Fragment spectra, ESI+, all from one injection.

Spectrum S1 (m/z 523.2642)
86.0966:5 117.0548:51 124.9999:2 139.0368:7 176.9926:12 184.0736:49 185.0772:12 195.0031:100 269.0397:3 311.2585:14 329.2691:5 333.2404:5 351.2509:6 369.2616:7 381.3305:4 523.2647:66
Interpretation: Not annotated. Retention 10.1 min.

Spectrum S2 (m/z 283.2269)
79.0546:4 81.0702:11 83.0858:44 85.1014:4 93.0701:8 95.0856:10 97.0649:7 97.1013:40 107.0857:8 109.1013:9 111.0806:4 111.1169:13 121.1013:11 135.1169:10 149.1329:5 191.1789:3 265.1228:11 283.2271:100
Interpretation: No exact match. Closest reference: MG 12:0 ([M+H-H2O]+ 257.2111), shifted by +26.0157 (+C2H2). Ion formula C17H31O3+. The link is tentative. Retention 9.8 min.
Annotated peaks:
- 79.0546 C6H7+
- 81.0702 C6H9+
- 83.0858 C6H11+
- 85.1014 C6H13+
- 93.0701 C7H9+
- 95.0856 C7H11+
- 97.0649 C6H9O+
- 97.1013 C7H13+
- 107.0857 C8H11+
- 109.1013 C8H13+
- 111.0806 C7H11O+
- 111.1169 C8H15+
- 121.1013 C9H13+
- 135.1169 C10H15+
- 149.1329 C11H17+
- 283.2271 precursor

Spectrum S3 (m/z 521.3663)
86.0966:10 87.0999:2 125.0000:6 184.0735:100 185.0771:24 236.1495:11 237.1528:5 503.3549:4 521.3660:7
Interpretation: No confident match or formula. Retention 9.8 min.

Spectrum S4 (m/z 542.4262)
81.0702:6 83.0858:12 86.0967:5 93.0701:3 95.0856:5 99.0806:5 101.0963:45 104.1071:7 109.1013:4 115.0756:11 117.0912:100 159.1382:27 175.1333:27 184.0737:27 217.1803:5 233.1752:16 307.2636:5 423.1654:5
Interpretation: Likely formula C27H56O9 ([M+NH4]+, ion C27H60NO9+). Class: Organooxygen compounds. Retention 10.0 min.
Annotated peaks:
- 81.0702 C6H9+
- 83.0858 C6H11+
- 95.0856 C7H11+
- 99.0806 C6H11O+
- 101.0963 C6H13O+
- 109.1013 C8H13+
- 115.0756 C6H11O2+
- 117.0912 C6H13O2+
- 159.1382 C9H19O2+
- 175.1333 C9H19O3+
- 184.0737 C9H12O4+•
- 217.1803 C12H25O3+
- 233.1752 C12H25O4+
Possible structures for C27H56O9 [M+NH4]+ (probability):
- CCCOC(C)COC(C)COC(C)COC(C)COC(C)COC(C)COC(C)COC(C)CO: 17%
- CC(O)COC(C)COC(C)COC(C)COC(C)COC(C)COC(C)COC(C)COC(C)C (in silico): 10%
- none of these: 73%

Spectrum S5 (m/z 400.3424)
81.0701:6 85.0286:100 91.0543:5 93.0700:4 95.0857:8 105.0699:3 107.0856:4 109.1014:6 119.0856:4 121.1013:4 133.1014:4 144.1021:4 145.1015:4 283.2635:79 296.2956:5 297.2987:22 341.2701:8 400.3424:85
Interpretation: Fragments are those of a acylcarnitine. Mass fits CAR 16:0, C23H45NO4, as [M+H]+. The spectrum gives chain length, not branching or attachment site. Retention 10.0 min.
Annotated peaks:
- 81.0701 C6H9+
- 85.0286 C4H5O2+
- 91.0543 C7H7+
- 93.0700 C7H9+
- 95.0857 C7H11+
- 107.0856 C8H11+
- 109.1014 C8H13+
- 121.1013 C9H13+
- 283.2635 C18H35O2+
- 296.2956 C19H38NO+
- 400.3424 precursor

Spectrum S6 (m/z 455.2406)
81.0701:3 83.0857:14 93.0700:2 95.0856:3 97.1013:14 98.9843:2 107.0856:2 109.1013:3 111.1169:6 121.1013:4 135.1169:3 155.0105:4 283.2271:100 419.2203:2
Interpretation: [M+H]+ of LPG 14:1, C20H39O9P. Retention 9.8 min.
Annotated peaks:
- 83.0857 C6H11+
- 97.1013 C7H13+
- 111.1169 C8H15+
- 155.0105 C3H8O5P+
- 283.2271 C17H31O3+

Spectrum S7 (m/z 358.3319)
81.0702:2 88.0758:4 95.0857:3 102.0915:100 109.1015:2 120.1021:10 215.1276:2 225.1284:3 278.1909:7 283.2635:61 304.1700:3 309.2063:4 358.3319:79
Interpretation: The ion is C21H44NO3+. Retention 10.0 min.
Annotated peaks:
- 283.2635 C18H35O2+ (loss of C3H9NO)
- 358.3319 precursor

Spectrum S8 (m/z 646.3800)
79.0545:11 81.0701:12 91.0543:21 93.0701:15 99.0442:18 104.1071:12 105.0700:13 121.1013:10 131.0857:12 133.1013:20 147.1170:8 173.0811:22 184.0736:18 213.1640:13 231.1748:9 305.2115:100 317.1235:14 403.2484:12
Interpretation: Likely formula C32H52O12 ([M+NH4]+, ion C32H56NO12+). Retention 9.9 min.
Annotated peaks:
- 79.0545 C6H7+
- 81.0701 C6H9+
- 91.0543 C7H7+
- 93.0701 C7H9+
- 99.0442 C5H7O2+
- 105.0700 C8H9+
- 121.1013 C9H13+
- 131.0857 C10H11+
- 133.1013 C10H13+
- 147.1170 C11H15+
- 173.0811 C8H13O4+
- 184.0736 C9H12O4+•
- 213.1640 C16H21+
- 231.1748 C16H23O+
- 305.2115 C19H29O3+
- 317.1235 C14H21O8+

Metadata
Source given for the study: Ocean Environmental Samples
Instrument: Q Exactive
Method: Q Exactive
Data set: 220420 EcoHABMBARI0421 EnvMetabOrbi
